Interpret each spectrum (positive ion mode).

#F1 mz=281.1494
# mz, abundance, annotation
279.133, 3, 
235.114, 3, 
234.114, 4, 
220.071, 2, 
215.134, 2, 
202.052, 3, 
198.089, 3, 
192.102, 3, 
182.080, 2, 
166.056, 3, 
165.055, 8, C9H9O3+
164.984, 3, 
149.012, 4, 
144.081, 3, 
141.102, 3, 
137.079, 13, 
136.076, 100, C8H10NO+
132.082, 3, 
131.001, 3, 
130.068, 5, 
129.100, 2, 
123.045, 3, 
121.062, 2, 
120.080, 5, C8H10N+
119.049, 22, C8H7O+
118.065, 2, 
110.071, 4, 
103.056, 4, 
102.055, 2, 
91.054, 16, C7H7+
72.081, 9, C4H10N+
-> C14H21N2O4+; most likely C14H20N2O4 as [M+H]+. No structure assigned. Class: Carboxylic acids and derivatives. tR 0.7 min.
Candidates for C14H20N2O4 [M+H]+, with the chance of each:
  CCCC(N)C(=O)NC(Cc1ccc(O)cc1)C(=O)O (0.11)
  Tyrosyl-Valine, CC(C)C(NC(=O)C(N)Cc1ccc(O)cc1)C(=O)O (0.05)
  CCC(CN)C(=O)NC(Cc1ccc(O)cc1)C(=O)O (0.03)
  something else (0.81)

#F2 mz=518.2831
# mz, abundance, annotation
419.209, 5, 
385.247, 11, C21H31N5O2+•
357.246, 10, 
338.124, 5, 
337.125, 6, C12H21N2O9+
335.112, 6, 
332.181, 4, C14H26N3O6+
287.179, 7, 
287.110, 3, 
286.176, 42, C13H24N3O4+
271.032, 3, 
269.167, 15, 
268.166, 100, C13H22N3O3+
268.119, 5, C14H14N5O+
241.159, 5, C17H21O+
240.174, 6, C17H22N+
234.117, 7, 
233.114, 56, C9H17N2O5+
217.118, 6, C9H17N2O4+
200.146, 6, 
199.144, 25, C10H19N2O2+
188.112, 9, 
187.108, 59, C8H15N2O3+
172.151, 3, 
171.150, 36, C9H19N2O+
171.077, 3, 
169.097, 28, C8H13N2O2+
159.112, 36, C7H15N2O2+
156.137, 5, 
141.105, 5, 
134.045, 4, 
133.063, 5, 
86.097, 6, C5H12N+
73.086, 3, 
72.082, 28, 
-> C22H40N5O9+; most likely C22H39N5O9 as [M+H]+. No structure assigned. tR 2.4 min.
Candidates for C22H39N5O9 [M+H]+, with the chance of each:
  CC(C)C(N)C(=O)NC(CO)C(=O)NC(C(=O)NC(C(=O)NC(CC(=O)O)C(=O)O)C(C)C)C(C)C (in silico) (0.11)
  CC(C)C(NC(=O)C(N)CO)C(=O)NC(C(=O)NC(C(=O)NC(CC(=O)O)C(=O)O)C(C)C)C(C)C (in silico) (0.05)
  something else (0.84)

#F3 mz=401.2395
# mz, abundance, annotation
288.157, 2, 
268.166, 17, C13H22N3O3+
215.138, 15, C10H19N2O3+
198.132, 11, 
197.129, 100, C10H17N2O2+
197.094, 2, 
188.144, 2, 
188.114, 3, 
187.144, 28, C9H19N2O2+
187.107, 51, C8H15N2O3+
173.094, 11, C10H11N3+•
171.110, 4, 
169.133, 3, 
156.081, 2, 
155.082, 3, 
152.105, 3, 
145.097, 23, C6H13N2O2+
142.122, 7, C8H16NO+
129.066, 2, 
127.090, 2, 
117.075, 9, 
116.071, 94, C5H10NO2+
101.070, 3, 
87.102, 5, 
86.097, 49, C5H12N+
74.061, 3, 
70.067, 2, 
-> C18H33N4O6+; most likely C18H32N4O6 as [M+H]+. No structure assigned. tR 2.4 min.
Candidates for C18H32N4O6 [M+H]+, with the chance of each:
  CC(C)CC(N)C(=O)NC(C(=O)NC(C)C(=O)N1CCCC1C(=O)O)C(C)O (in silico) (0.13)
  CCC(C)C(N)C(=O)NC(C(=O)NC(C)C(=O)N1CCCC1C(=O)O)C(C)O (in silico) (0.06)
  something else (0.81)

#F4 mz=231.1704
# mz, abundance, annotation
188.001, 5, 
164.989, 5, 
152.070, 4, 
149.013, 9, 
136.954, 4, 
134.974, 7, 
132.102, 12, C6H14NO2+ (loss of C5H9NO)
116.962, 4, 
116.071, 16, C5H10NO2+
98.060, 4, C5H8NO+
86.096, 27, C5H12N+
72.081, 100, C4H10N+
70.068, 9, 
-> C11H23N2O3+; most likely C11H22N2O3 as [M+H]+. No structure assigned. Class: Carboxylic acids and derivatives. tR 1.2 min.

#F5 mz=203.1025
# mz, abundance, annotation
158.083, 8, 
157.098, 4, 
157.044, 4, 
151.045, 7, 
149.013, 4, 
145.069, 6, 
144.065, 100, C6H10NO3+ (loss of C2H5NO)
141.074, 4, 
140.070, 24, C7H10NO2+ (loss of CH5NO2)
133.034, 9, 
131.007, 3, 
129.032, 3, 
126.054, 7, C6H8NO2+ (loss of C2H7NO2)
122.060, 5, C7H8NO+ (loss of CH7NO3)
120.023, 3, 
116.071, 4, C5H10NO2+ (loss of C3H5NO2)
114.093, 5, 
114.056, 7, C5H8NO2+ (loss of C3H7NO2)
107.018, 4, 
105.020, 3, 
103.039, 3, 
102.055, 12, C4H8NO2+
100.074, 3, 
100.039, 9, C4H6NO2+
98.979, 6, 
98.060, 100, C5H8NO+
96.081, 3, 
94.065, 5, C6H8N+
93.022, 3, 
87.066, 4, 
85.028, 13, C4H5O2+
84.080, 3, 
84.044, 5, C4H6NO+
82.067, 3, 
71.050, 4, 
70.065, 7, C4H8N+
-> Composition C8H15N2O4+; not identified further. Class: Carboxylic acids and derivatives. tR 0.3 min.

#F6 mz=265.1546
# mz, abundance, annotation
167.023, 5, 
149.013, 8, 
131.001, 5, 
121.084, 10, 
120.081, 100, C8H10N+
110.070, 4, 
107.050, 7, C7H7O+
105.033, 23, C7H5O+
103.055, 9, C8H7+
95.049, 3, 
93.070, 3, 
-> C14H21N2O3+; most likely C14H20N2O3 as [M+H]+. No structure assigned. Class: Carboxylic acids and derivatives. tR 1.7 min.

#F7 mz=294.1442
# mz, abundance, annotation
289.162, 13, 
276.135, 6, 
272.135, 6, 
225.086, 5, C10H13N2O4+ (loss of C4H7N)
191.119, 6, 
170.058, 10, 
169.073, 4, 
166.088, 20, 
159.091, 12, C10H11N2+
156.068, 5, 
152.070, 5, C8H10NO2+
147.111, 4, 
143.045, 4, C5H7N2O3+
136.077, 6, 
132.080, 6, C9H10N+
130.086, 5, C6H12NO2+
130.064, 12, 
121.084, 8, 
120.080, 100, C8H10N+
110.071, 9, C5H8N3+
103.052, 5, 
88.040, 8, C3H6NO2+
84.045, 11, C4H6NO+
83.059, 7, 
-> C14H20N3O4+; most likely C14H19N3O4 as [M+H]+. No structure assigned. tR 0.9 min.

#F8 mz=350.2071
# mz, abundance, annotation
305.072, 6, 
233.165, 6, C14H21N2O+
207.115, 5, 
204.045, 4, 
166.086, 10, C9H12NO2+
159.113, 29, C7H15N2O2+
136.076, 47, C8H10NO+
121.083, 7, 
120.081, 100, C8H10N+
119.049, 5, C8H7O+
116.069, 4, 
103.055, 5, C8H7+
86.097, 17, C5H12N+
72.082, 5, C4H10N+
-> C18H28N3O4+; most likely C18H27N3O4 as [M+H]+. No structure assigned. tR 2.8 min.
Candidates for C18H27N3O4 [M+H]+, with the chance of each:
  Phe-Leu-Ala, CC(C)CC(NC(=O)C(N)Cc1ccccc1)C(=O)NC(C)C(=O)O (0.14)
  Phe-Ala-Ile, CCC(C)C(NC(=O)C(C)NC(=O)C(N)Cc1ccccc1)C(=O)O (0.07)
  Phe-Ile-Ala, CCC(C)C(NC(=O)C(N)Cc1ccccc1)C(=O)NC(C)C(=O)O (0.06)
  something else (0.73)

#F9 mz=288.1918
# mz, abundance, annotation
157.098, 5, C7H13N2O2+
132.101, 7, C6H14NO2+
130.105, 7, 
129.102, 100, C6H13N2O+
86.096, 13, C5H12N+
84.081, 3, 
72.081, 34, C4H10N+
-> C13H26N3O4+; most likely C13H25N3O4 as [M+H]+. No structure assigned. Class: Carboxylic acids and derivatives. tR 2.4 min.
Candidates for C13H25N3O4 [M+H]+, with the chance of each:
  Gly-Val-Leu, CC(C)CC(NC(=O)C(NC(=O)CN)C(C)C)C(=O)O (0.32)
  Gly-Val-Ile, CCC(C)C(NC(=O)C(NC(=O)CN)C(C)C)C(=O)O (0.07)
  something else (0.61)

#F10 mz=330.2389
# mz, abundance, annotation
241.127, 43, 
231.171, 25, C11H23N2O3+ (loss of C5H9NO)
213.159, 7, C11H21N2O2+
209.154, 24, C13H21O2+
197.101, 8, 
192.148, 13, 
191.142, 97, C13H19O+
185.165, 59, C10H21N2O+
173.132, 44, C13H17+
167.107, 54, C10H15O2+
163.111, 5, C11H15O+
158.108, 5, 
153.089, 11, C7H11N3O+•
149.131, 5, 
149.095, 17, C10H13O+
136.077, 6, 
135.117, 13, C10H15+
135.080, 18, C9H11O+
133.102, 12, C10H13+
131.087, 7, 
129.105, 6, 
125.096, 14, C8H13O+
122.102, 5, 
121.101, 31, C9H13+
121.065, 5, C8H9O+
119.084, 8, 
118.088, 5, 
109.065, 9, C7H9O+
107.085, 13, C8H11+
93.069, 6, 
87.100, 7, 
86.097, 100, C5H12N+
84.081, 5, C5H10N+
72.082, 44, 
70.065, 6, C4H8N+
69.037, 6, 
-> C16H32N3O4+; most likely C16H31N3O4 as [M+H]+. No structure assigned. tR 2.8 min.
Candidates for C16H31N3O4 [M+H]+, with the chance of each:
  Leu-Val-Val, CC(C)CC(N)C(=O)NC(C(=O)NC(C(=O)O)C(C)C)C(C)C (0.11)
  something else (0.89)

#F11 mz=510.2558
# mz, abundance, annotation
413.179, 3, 
345.175, 8, C14H25N4O6+
322.176, 3, 
318.185, 5, 
317.182, 23, C13H25N4O5+
299.172, 7, C13H23N4O4+
265.158, 6, C19H21O+
258.145, 2, 
247.112, 4, 
246.109, 38, C9H16N3O5+
233.164, 3, 
230.145, 3, 
229.100, 16, 
228.097, 100, C9H14N3O4+
220.109, 4, 
220.082, 3, 
202.081, 4, 
200.103, 3, 
189.086, 17, C7H13N2O4+
183.079, 3, 
172.076, 4, 
171.075, 68, C7H11N2O3+
166.086, 18, C9H12NO2+
161.092, 19, C6H13N2O3+
159.078, 5, 
157.097, 12, C7H13N2O2+
157.060, 4, 
145.060, 4, 
143.081, 8, C6H11N2O2+
141.066, 3, 
130.104, 3, 
129.102, 40, C6H13N2O+
120.081, 18, C8H10N+
116.070, 16, C5H10NO2+
110.070, 3, 
72.082, 8, 
-> C23H36N5O8+; most likely C23H35N5O8 as [M+H]+. No structure assigned. Class: Polypeptides. tR 2.9 min.
Candidates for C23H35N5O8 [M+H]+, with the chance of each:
  CC(C)C(NC(=O)CNC(=O)C(NC(=O)C(N)CO)C(C)O)C(=O)NC(Cc1ccccc1)C(=O)O (in silico) (0.15)
  something else (0.85)

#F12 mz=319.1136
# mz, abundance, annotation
212.056, 14, C9H10NO5+
188.093, 2, 
183.077, 3, 
166.050, 14, C8H8NO3+
165.055, 4, 
155.082, 17, C7H11N2O2+
147.045, 3, 
145.068, 6, 
144.065, 100, C6H10NO3+
138.055, 3, 
99.063, 3, 
98.060, 43, C5H8NO+
70.065, 3, 
-> C12H19N2O8+; most likely C12H18N2O8 as [M+H]+. No structure assigned. tR 1.6 min.

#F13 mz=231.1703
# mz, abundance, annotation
188.091, 6, 
187.080, 4, 
186.078, 23, 
164.987, 7, 
162.078, 4, 
143.953, 5, 
134.974, 6, 
132.055, 4, 
130.032, 5, 
121.051, 7, 
120.042, 10, 
119.037, 4, 
116.966, 5, 
116.071, 6, C5H10NO2+
90.949, 4, 
87.101, 8, 
86.096, 100, C5H12N+
84.080, 10, C5H10N+
72.081, 4, C4H10N+
70.066, 6, 
69.072, 5, 
-> C11H23N2O3+; most likely C11H22N2O3 as [M+H]+. No structure assigned. tR 0.8 min.
Candidates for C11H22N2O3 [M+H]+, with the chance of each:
  Leucylvaline, CC(C)CC(N)C(=O)NC(C(=O)O)C(C)C (0.13)
  something else (0.87)

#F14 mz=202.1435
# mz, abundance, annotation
167.025, 3, 
157.143, 7, 
156.139, 100, C9H18NO+ (loss of CH2O2)
149.012, 4, 
144.065, 4, C6H10NO3+ (loss of C4H10)
138.127, 11, C9H16N+ (loss of CH2O2 + H2O)
130.999, 2, 
128.144, 6, C8H18N+ (loss of C2H2O3)
128.019, 3, 
120.079, 6, 
114.090, 5, 
110.070, 5, 
108.082, 3, 
100.076, 10, C5H10NO+
98.097, 2, 
98.061, 10, 
96.081, 6, C6H10N+
96.053, 2, 
88.075, 2, 
87.067, 7, 
86.095, 4, 
86.061, 3, 
85.088, 6, 
82.063, 3, 
70.066, 10, 
-> C10H20NO3+; most likely C10H19NO3 as [M+H]+. No structure assigned. Class: Carboxylic acids and derivatives. tR 0.5 min.
Candidates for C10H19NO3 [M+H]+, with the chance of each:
  CC(=O)C(C)NC(CC(C)C)C(=O)O (in silico) (0.08)
  CCC(C)C(NC(C)C(C)=O)C(=O)O (in silico) (0.07)
  something else (0.85)

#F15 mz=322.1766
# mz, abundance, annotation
309.050, 6, 
291.039, 6, 
267.040, 8, 
249.027, 14, 
231.017, 6, 
207.138, 5, C13H19O2+
207.018, 10, 
194.042, 3, 
189.007, 17, 
185.039, 4, 
177.005, 6, 
170.997, 12, 
166.086, 25, C9H12NO2+
158.996, 8, 
157.133, 3, 
157.097, 3, 
151.075, 5, C9H11O2+
149.093, 3, 
149.059, 3, 
147.116, 12, C11H15+
146.997, 5, 
144.065, 4, 
133.067, 4, 
131.049, 3, 
130.105, 6, 
129.102, 100, C6H13N2O+
128.986, 4, 
123.081, 5, C8H11O+
121.083, 5, 
120.080, 68, C8H10N+
119.086, 3, 
116.987, 3, 
98.976, 8, 
95.085, 6, C7H11+
93.068, 3, 
72.081, 26, C4H10N+
-> C16H24N3O4+; most likely C16H23N3O4 as [M+H]+. No structure assigned. tR 2.8 min.

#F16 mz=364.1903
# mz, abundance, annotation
251.108, 6, 
245.134, 5, 
233.094, 8, 
218.142, 5, 
217.137, 37, C10H21N2OS+
191.124, 4, 
190.122, 6, C12H16NO+
172.116, 9, C9H18NS+
170.133, 7, 
169.133, 100, C9H17N2O+
136.073, 8, 
130.054, 5, 
124.113, 20, C8H14N+
120.063, 4, 
104.052, 19, C4H10NS+
102.054, 7, 
86.098, 30, 
-> C15H30N3O5S+; most likely C15H29N3O5S as [M+H]+. No structure assigned. tR 1.4 min.
Candidates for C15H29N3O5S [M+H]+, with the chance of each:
  Leu-Met-Thr, CSCCC(NC(=O)C(N)CC(C)C)C(=O)NC(C(=O)O)C(C)O (0.06)
  Ile-Met-Thr, CCC(C)C(N)C(=O)NC(CCSC)C(=O)NC(C(=O)O)C(C)O (0.04)
  something else (0.90)

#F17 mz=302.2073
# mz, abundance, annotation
216.121, 4, 
212.091, 8, 
202.106, 18, C9H16NO4+
189.125, 8, 
186.091, 3, 
171.111, 4, 
168.081, 4, 
165.054, 2, 
162.053, 2, 
159.067, 4, 
145.050, 9, C6H9O4+
144.119, 5, 
143.118, 75, C7H15N2O+
132.101, 21, C6H14NO2+
124.076, 2, 
123.117, 8, C9H15+
116.071, 2, 
115.039, 2, 
114.054, 5, C5H8NO2+
102.092, 13, 
99.044, 3, 
87.100, 7, 
86.096, 100, C5H12N+
84.080, 3, 
81.069, 5, C6H9+
75.056, 3, 
69.071, 4, 
-> C14H28N3O4+; most likely C14H27N3O4 as [M+H]+. No structure assigned. tR 3.0 min.

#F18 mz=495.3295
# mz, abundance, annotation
495.330, 7, C24H43N6O5+ (precursor)
364.234, 7, C18H30N5O3+
347.228, 4, 
346.223, 12, C18H28N5O2+
343.119, 6, 
341.113, 2, 
324.086, 2, 
317.104, 3, 
278.080, 3, 
263.138, 3, 
262.129, 3, 
252.152, 5, 
251.151, 36, C12H19N4O2+
244.120, 3, 
227.176, 3, 
224.158, 16, 
223.155, 100, C11H19N4O+
220.081, 3, 
206.130, 5, 
204.122, 3, 
202.071, 2, 
199.181, 5, C11H23N2O+
191.070, 3, 
186.115, 6, 
179.136, 6, 
178.134, 29, C10H16N3+
165.054, 5, 
150.091, 3, 
138.066, 6, C6H8N3O+
123.042, 3, 
120.081, 2, 
111.073, 3, 
110.071, 38, C5H8N3+
86.096, 8, C5H12N+
83.061, 3, 
-> C24H43N6O5+; most likely C24H42N6O5 as [M+H]+. No structure assigned. tR 3.1 min.

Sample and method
Sample origin: Malus domestica
Instrument: maXis
Study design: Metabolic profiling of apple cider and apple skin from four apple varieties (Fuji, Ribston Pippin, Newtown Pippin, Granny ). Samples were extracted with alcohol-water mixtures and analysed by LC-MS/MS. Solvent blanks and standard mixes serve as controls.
Material: apple cider
Strain: Granny
Tags: apple cider
Accession: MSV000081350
